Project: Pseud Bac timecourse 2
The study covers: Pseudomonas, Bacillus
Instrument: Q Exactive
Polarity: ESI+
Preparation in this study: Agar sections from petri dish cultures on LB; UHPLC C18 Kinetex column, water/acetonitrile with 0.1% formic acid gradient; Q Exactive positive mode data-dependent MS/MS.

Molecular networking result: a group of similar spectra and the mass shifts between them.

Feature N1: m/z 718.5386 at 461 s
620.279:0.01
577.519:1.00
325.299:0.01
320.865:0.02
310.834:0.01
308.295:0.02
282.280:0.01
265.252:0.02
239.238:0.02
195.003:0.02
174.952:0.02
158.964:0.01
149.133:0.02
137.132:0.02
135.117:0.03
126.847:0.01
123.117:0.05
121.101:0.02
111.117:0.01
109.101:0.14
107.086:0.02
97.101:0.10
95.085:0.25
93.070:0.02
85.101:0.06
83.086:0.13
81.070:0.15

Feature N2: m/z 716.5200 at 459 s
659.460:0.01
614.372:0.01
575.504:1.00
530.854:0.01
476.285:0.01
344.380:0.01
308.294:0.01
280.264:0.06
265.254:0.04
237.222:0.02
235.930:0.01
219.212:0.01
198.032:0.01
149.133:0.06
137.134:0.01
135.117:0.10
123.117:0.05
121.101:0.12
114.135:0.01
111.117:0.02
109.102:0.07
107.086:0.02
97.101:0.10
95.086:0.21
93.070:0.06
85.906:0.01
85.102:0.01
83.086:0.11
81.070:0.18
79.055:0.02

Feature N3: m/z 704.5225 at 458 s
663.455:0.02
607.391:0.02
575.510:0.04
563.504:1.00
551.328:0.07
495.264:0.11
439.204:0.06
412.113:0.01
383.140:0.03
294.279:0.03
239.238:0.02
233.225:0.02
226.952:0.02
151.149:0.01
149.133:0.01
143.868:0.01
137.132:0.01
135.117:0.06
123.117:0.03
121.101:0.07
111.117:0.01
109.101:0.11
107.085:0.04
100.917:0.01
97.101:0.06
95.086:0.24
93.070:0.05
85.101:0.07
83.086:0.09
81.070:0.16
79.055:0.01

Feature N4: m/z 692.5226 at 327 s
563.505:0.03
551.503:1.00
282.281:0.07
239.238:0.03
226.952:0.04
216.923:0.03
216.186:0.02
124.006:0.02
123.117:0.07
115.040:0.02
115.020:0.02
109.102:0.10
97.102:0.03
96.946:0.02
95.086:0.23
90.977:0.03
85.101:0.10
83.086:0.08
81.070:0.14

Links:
N1 = N2 +H2 (2.019)
N1 = N4 +C2H2 (26.016)
N1 = N3 +CH2 (14.016)

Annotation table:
N1: phosphatidylethanolamine; PE 34:1; C39H76NO8P; [M+H]+. Only the total of carbons and double bonds is known.
N2: Fragments are those of a phosphatidylethanolamine. Mass fits PE 34:2, C39H74NO8P, as [M+H]+.
N4: Assigned ions: 551.503 C35H67O4+, 109.102 C8H13+, 95.086 C7H11+, 85.101 C6H13+, 83.086 C6H11+, 81.070 C6H9+. PE 32:0, C37H74NO8P, [M+H]+; phosphatidylethanolamine by its class-specific fragments. Only the total of carbons and double bonds is known.
N3: Lipid: PE 33:1 (C38H74NO8P, [M+H]+).
